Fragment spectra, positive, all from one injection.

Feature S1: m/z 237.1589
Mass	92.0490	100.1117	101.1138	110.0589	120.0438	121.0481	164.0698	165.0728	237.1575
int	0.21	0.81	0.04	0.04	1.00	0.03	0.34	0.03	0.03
label	C6H6N+	C6H14N+	-	-	-	-	C9H10NO2+ (piece *CCOC(=O)c1ccc(N)cc1)	-	C13H21N2O2+ (precursor)
Call: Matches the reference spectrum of Procaine. Formula C13H20N2O2, ion [M+H]+, structure CCN(CC)CCOC(=O)c1ccc(N)cc1. Regioisomers cannot be ruled out by MS2. Retention 6.9 min.

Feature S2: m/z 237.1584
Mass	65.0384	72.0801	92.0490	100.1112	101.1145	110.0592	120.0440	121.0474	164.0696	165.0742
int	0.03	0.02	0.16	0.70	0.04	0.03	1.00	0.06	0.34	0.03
label	-	C4H10N+ (piece *N(CC)CC)	C6H6N+	C6H14N+	-	-	-	-	C9H10NO2+ (piece *CCOC(=O)c1ccc(N)cc1)	-
Call: C13H20N2O2, seen as [M+H]+. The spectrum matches Procaine, CCN(CC)CCOC(=O)c1ccc(N)cc1 (MSI level 2). Belongs to Benzenoids > Benzene and substituted derivatives. Retention 6.9 min.

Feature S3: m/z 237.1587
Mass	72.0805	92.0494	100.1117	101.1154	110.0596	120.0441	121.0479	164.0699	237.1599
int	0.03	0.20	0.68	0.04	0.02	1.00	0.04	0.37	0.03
label	C4H10N+ (piece *N(CC)CC)	C6H6N+	C6H14N+	-	-	-	-	C9H10NO2+ (piece *CCOC(=O)c1ccc(N)cc1)	C13H21N2O2+ (precursor)
Call: C13H20N2O2, seen as [M+H]+. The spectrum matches Procaine, CCN(CC)CCOC(=O)c1ccc(N)cc1 (MSI level 2). Stereochemistry is not determined. Retention 6.9 min.

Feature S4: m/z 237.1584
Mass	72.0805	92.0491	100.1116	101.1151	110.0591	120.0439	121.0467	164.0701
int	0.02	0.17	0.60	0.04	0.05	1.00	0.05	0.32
label	C4H10N+ (piece *N(CC)CC)	C6H6N+	C6H14N+	-	-	-	-	C9H10NO2+ (piece *CCOC(=O)c1ccc(N)cc1)
Call: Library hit: Procaine; C13H20N2O2; [M+H]+; CCN(CC)CCOC(=O)c1ccc(N)cc1. Compound class: Benzene and substituted derivatives. Retention 7.0 min.

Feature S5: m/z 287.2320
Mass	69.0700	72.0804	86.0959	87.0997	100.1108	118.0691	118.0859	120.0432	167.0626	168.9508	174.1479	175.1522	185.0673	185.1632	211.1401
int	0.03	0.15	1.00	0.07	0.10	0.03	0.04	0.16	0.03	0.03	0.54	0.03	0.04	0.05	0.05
label	C5H9+	C4H10N+	C5H12N+	-	-	-	-	-	-	-	C9H20NO2+	-	-	C10H21N2O+	-
Call: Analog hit: H-Leu-Ile-OH | CCC(C)C(NC(=O)C(N)CC(C)C)C(=O)O | [M+H]+ | delta +42.0470 | +C3H6. Formula C15H30N2O3, [M+H]+. The formula is firmer than the structure. Retention 7.0 min.

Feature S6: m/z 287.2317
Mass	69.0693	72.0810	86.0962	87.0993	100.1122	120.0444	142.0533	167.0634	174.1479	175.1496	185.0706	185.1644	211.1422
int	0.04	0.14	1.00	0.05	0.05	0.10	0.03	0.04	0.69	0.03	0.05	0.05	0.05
label	C5H9+	C4H10N+	C5H12N+	-	-	-	-	-	C9H20NO2+	-	-	C10H21N2O+	-
Call: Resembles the [M+H]+ spectrum of H-Leu-Ile-OH (CCC(C)C(NC(=O)C(N)CC(C)C)C(=O)O, m/z 245.1860); the precursor differs by +C3H6. That gives C15H30N2O3 ([M+H]+). The link is tentative. Retention 7.0 min.

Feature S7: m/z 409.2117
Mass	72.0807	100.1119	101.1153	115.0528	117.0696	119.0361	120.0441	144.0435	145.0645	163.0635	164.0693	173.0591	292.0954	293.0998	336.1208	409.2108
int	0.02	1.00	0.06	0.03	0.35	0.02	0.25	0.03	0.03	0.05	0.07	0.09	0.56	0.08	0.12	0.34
label	-	C6H14N+	-	-	C9H9+	-	-	-	-	-	C9H10NO2+	C11H9O2+	C18H14NO3+	-	C20H18NO4+ loss of C4H11N	C24H29N2O4+ (precursor)
Call: C24H29N2O4+; most likely C24H28N2O4 as [M+H]+. No structure assigned. Retention 7.0 min.

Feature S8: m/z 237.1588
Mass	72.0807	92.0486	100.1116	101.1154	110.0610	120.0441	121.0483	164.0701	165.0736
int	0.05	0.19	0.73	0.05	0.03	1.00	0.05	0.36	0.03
label	C4H10N+ (piece *N(CC)CC)	C6H6N+	C6H14N+	-	-	-	-	C9H10NO2+ (piece *CCOC(=O)c1ccc(N)cc1)	-
Call: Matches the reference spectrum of Procaine. Formula C13H20N2O2, ion [M+H]+, structure CCN(CC)CCOC(=O)c1ccc(N)cc1. Class: Benzenoids / Benzene and substituted derivatives. Retention 7.0 min.

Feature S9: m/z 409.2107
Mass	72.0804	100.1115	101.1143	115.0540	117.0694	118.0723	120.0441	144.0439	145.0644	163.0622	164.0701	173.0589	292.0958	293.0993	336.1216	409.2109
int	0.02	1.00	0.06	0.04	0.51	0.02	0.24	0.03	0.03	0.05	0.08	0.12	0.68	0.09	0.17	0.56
label	-	C6H14N+	-	C9H7+	C9H9+	-	-	-	-	-	C9H10NO2+	C11H9O2+	C18H14NO3+	-	C20H18NO4+ loss of C4H11N	C24H29N2O4+ (precursor)
Call: C24H29N2O4+; most likely C24H28N2O4 as [M+H]+. No structure assigned. Retention 7.0 min.

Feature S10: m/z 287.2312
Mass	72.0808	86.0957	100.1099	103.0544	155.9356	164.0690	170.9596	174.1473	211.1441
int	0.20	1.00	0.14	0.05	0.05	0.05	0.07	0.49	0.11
label	C4H10N+	C5H12N+	-	C8H7+	-	-	-	C9H20NO2+	-
Call: C15H31N2O3+; most likely C15H30N2O3 as [M+H]+. No structure assigned. Class: Carboxylic acids and derivatives. Retention 7.0 min.

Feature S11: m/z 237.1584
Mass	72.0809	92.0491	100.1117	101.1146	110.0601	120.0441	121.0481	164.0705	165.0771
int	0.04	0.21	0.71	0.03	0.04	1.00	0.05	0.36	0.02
label	C4H10N+ (piece *N(CC)CC)	C6H6N+	C6H14N+	-	-	-	-	C9H10NO2+ (piece *CCOC(=O)c1ccc(N)cc1)	-
Call: Procaine, C13H20N2O2, [M+H]+, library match (level 2). SMILES CCN(CC)CCOC(=O)c1ccc(N)cc1 Stereochemistry is not determined. Belongs to Benzenoids > Benzene and substituted derivatives. Retention 7.0 min.

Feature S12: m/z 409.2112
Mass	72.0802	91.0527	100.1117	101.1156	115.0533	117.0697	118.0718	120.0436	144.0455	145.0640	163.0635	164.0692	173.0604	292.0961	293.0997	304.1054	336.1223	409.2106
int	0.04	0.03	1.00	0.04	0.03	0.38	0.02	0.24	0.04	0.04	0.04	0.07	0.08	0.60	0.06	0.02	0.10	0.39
label	-	-	C6H14N+	-	-	C9H9+	-	-	-	-	-	C9H10NO2+	-	C18H14NO3+	-	-	C20H18NO4+ loss of C4H11N	C24H29N2O4+ (precursor)
Call: C24H29N2O4+; most likely C24H28N2O4 as [M+H]+. No structure assigned. Retention 7.0 min.

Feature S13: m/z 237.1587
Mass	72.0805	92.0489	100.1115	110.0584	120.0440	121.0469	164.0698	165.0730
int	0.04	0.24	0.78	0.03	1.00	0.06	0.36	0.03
label	C4H10N+ (piece *N(CC)CC)	C6H6N+	C6H14N+	-	-	-	C9H10NO2+ (piece *CCOC(=O)c1ccc(N)cc1)	-
Call: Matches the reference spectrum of Procaine. Formula C13H20N2O2, ion [M+H]+, structure CCN(CC)CCOC(=O)c1ccc(N)cc1. Retention 7.0 min.

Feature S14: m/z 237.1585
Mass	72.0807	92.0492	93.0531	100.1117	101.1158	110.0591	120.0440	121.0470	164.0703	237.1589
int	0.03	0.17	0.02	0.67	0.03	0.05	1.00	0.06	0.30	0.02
label	C4H10N+ (piece *N(CC)CC)	C6H6N+	-	C6H14N+	-	-	-	-	C9H10NO2+ (piece *CCOC(=O)c1ccc(N)cc1)	C13H21N2O2+ (precursor)
Call: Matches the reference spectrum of Procaine. Formula C13H20N2O2, ion [M+H]+, structure CCN(CC)CCOC(=O)c1ccc(N)cc1. Belongs to Benzenoids > Benzene and substituted derivatives. Retention 7.1 min.

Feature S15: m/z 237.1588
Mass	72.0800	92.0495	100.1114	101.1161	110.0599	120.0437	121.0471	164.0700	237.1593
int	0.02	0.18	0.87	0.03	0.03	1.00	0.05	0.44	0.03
label	C4H10N+ (piece *N(CC)CC)	C6H6N+	C6H14N+	-	-	-	-	C9H10NO2+ (piece *CCOC(=O)c1ccc(N)cc1)	C13H21N2O2+ (precursor)
Call: [M+H]+, C13H20N2O2, CCN(CC)CCOC(=O)c1ccc(N)cc1, Procaine [level 2]. Retention 7.1 min.

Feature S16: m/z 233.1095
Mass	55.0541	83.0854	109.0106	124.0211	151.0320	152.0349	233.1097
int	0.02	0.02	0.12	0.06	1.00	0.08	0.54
label	C4H7+	C6H11+ (piece *C1CCCCC1)	C6H5S+	C6H6NS+	C7H7N2S+ (piece *Nc1nc2ccccc2s1)	-	C13H17N2S+ (precursor)
Call: Neutral formula C13H16N2S ([M+H]+); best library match N-Cyclohexyl-1,3-benzothiazol-2-amine, SMILES c1ccc2sc(NC3CCCCC3)nc2c1. Stereochemistry is not determined. Retention 7.1 min.

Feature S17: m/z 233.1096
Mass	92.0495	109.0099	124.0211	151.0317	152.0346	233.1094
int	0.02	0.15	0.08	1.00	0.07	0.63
label	C6H6N+	C6H5S+	C6H6NS+	C7H7N2S+ (piece *Nc1nc2ccccc2s1)	-	C13H17N2S+ (precursor)
Call: Neutral formula C13H16N2S ([M+H]+); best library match N-Cyclohexyl-1,3-benzothiazol-2-amine, SMILES c1ccc2sc(NC3CCCCC3)nc2c1. Regioisomers cannot be ruled out by MS2. Retention 7.1 min.

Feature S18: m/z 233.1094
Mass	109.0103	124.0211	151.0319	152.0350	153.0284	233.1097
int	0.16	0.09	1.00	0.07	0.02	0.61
label	C6H5S+	C6H6NS+	C7H7N2S+ (piece *Nc1nc2ccccc2s1)	-	-	C13H17N2S+ (precursor)
Call: Putatively N-Cyclohexyl-1,3-benzothiazol-2-amine (C13H16N2S, [M+H]+): c1ccc2sc(NC3CCCCC3)nc2c1 Regioisomers cannot be ruled out by MS2. Retention 7.1 min.

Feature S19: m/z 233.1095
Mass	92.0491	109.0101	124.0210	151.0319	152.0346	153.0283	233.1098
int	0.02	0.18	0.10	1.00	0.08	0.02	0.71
label	C6H6N+	C6H5S+	C6H6NS+	C7H7N2S+ (piece *Nc1nc2ccccc2s1)	-	-	C13H17N2S+ (precursor)
Call: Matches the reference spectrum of N-Cyclohexyl-1,3-benzothiazol-2-amine. Formula C13H16N2S, ion [M+H]+, structure c1ccc2sc(NC3CCCCC3)nc2c1. Retention 7.1 min.

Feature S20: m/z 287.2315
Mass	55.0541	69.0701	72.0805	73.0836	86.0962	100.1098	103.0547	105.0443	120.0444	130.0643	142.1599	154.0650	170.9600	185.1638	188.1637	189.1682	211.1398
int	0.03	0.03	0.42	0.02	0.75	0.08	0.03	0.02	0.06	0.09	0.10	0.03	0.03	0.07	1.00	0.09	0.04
label	-	-	C4H10N+	-	C5H12N+	-	-	-	-	C9H8N+	-	-	-	C10H21N2O+	C10H22NO2+ loss of C5H9NO	-	-
Call: C15H31N2O3+; most likely C15H30N2O3 as [M+H]+. No structure assigned. Class: Carboxylic acids and derivatives. Retention 7.1 min.

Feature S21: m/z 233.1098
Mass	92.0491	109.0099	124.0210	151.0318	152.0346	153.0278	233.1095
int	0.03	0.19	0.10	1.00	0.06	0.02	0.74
label	C6H6N+	C6H5S+	C6H6NS+	C7H7N2S+ (piece *Nc1nc2ccccc2s1)	-	-	C13H17N2S+ (precursor)
Call: N-Cyclohexyl-1,3-benzothiazol-2-amine, C13H16N2S, [M+H]+, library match (level 2). SMILES c12ccccc1sc(NC1CCCCC1)n2. Retention 7.1 min.

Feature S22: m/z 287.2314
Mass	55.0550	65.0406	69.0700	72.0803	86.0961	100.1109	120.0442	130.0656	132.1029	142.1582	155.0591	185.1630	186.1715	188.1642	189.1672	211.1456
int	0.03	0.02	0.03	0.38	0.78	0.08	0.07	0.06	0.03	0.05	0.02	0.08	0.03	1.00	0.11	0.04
label	-	-	-	C4H10N+	C5H12N+	C6H14N+	-	C9H8N+	-	C9H20N+	-	C10H21N2O+	-	C10H22NO2+ loss of C5H9NO	-	-
Call: C15H31N2O3+; most likely C15H30N2O3 as [M+H]+. No structure assigned. Class: Carboxylic acids and derivatives. Retention 7.1 min.

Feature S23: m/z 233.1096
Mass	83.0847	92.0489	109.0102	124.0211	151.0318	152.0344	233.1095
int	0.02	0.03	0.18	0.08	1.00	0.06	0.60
label	C6H11+ (piece *C1CCCCC1)	C6H6N+	C6H5S+	C6H6NS+	C7H7N2S+ (piece *Nc1nc2ccccc2s1)	-	C13H17N2S+ (precursor)
Call: C13H16N2S, seen as [M+H]+. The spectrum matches N-Cyclohexyl-1,3-benzothiazol-2-amine, c1ccc2sc(NC3CCCCC3)nc2c1 (MSI level 2). Regioisomers cannot be ruled out by MS2. Retention 7.1 min.

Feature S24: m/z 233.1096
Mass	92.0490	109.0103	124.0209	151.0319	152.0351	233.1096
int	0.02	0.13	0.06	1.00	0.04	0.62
label	C6H6N+	C6H5S+	C6H6NS+	C7H7N2S+ (piece *Nc1nc2ccccc2s1)	-	C13H17N2S+ (precursor)
Call: C13H16N2S, seen as [M+H]+. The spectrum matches N-Cyclohexyl-1,3-benzothiazol-2-amine, c12ccccc1sc(NC1CCCCC1)n2 (MSI level 2). No standard was run, so an isomer is possible. Retention 7.2 min.

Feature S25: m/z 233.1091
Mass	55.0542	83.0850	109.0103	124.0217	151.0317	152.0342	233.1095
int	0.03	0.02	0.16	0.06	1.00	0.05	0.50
label	C4H7+	C6H11+ (piece *C1CCCCC1)	C6H5S+	C6H6NS+	C7H7N2S+ (piece *Nc1nc2ccccc2s1)	-	C13H17N2S+ (precursor)
Call: Putatively N-Cyclohexyl-1,3-benzothiazol-2-amine (C13H16N2S, [M+H]+): c1ccc2sc(NC3CCCCC3)nc2c1 Isomers are not excluded. Retention 7.2 min.

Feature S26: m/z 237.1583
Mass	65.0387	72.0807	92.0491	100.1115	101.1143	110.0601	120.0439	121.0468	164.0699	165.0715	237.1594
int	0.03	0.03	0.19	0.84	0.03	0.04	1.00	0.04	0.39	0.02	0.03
label	-	C4H10N+ (piece *N(CC)CC)	C6H6N+	C6H14N+	-	-	-	-	C9H10NO2+ (piece *CCOC(=O)c1ccc(N)cc1)	-	C13H21N2O2+ (precursor)
Call: [M+H]+ of Procaine (C13H20N2O2); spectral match. CCN(CC)CCOC(=O)c1ccc(N)cc1. Class: Benzene and substituted derivatives. Retention 7.2 min.

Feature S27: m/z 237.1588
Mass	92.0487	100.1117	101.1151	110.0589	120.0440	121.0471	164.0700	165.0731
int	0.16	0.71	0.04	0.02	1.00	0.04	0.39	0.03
label	C6H6N+	C6H14N+	-	-	-	-	C9H10NO2+ (piece *CCOC(=O)c1ccc(N)cc1)	-
Call: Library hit: Procaine; C13H20N2O2; [M+H]+; CCN(CC)CCOC(=O)c1ccc(N)cc1. (Benzenoids > Benzene and substituted derivatives). Retention 7.2 min.

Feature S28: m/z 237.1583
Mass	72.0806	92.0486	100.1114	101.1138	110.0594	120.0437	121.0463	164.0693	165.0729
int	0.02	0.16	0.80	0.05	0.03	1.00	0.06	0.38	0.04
label	C4H10N+ (piece *N(CC)CC)	C6H6N+	C6H14N+	-	-	-	-	C9H10NO2+ (piece *CCOC(=O)c1ccc(N)cc1)	-
Call: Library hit: Procaine; C13H20N2O2; [M+H]+; CCN(CC)CCOC(=O)c1ccc(N)cc1. Isomers are not excluded. (Benzenoids > Benzene and substituted derivatives). Retention 7.2 min.

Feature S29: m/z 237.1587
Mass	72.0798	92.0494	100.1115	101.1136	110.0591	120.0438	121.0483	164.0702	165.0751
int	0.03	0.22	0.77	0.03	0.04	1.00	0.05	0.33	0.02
label	C4H10N+ (piece *N(CC)CC)	C6H6N+	C6H14N+	-	-	-	-	C9H10NO2+ (piece *CCOC(=O)c1ccc(N)cc1)	-
Call: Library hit: Procaine; C13H20N2O2; [M+H]+; CCN(CC)CCOC(=O)c1ccc(N)cc1. Belongs to Benzenoids / Benzene and substituted derivatives. Retention 7.2 min.

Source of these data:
Acquired on: ESI-qQTOF Impact II
Study design: Streptomyces sp. BRA-346 was cultured in A1 medium with or without chemical elicitors to induce epoxyketone peptide production. Crude ethyl acetate extracts and 50% methanol C8 fractions were compared by UPLC-MS/MS and molecular networking.
Run details: medium: A1 medium; run type: medium control
Title: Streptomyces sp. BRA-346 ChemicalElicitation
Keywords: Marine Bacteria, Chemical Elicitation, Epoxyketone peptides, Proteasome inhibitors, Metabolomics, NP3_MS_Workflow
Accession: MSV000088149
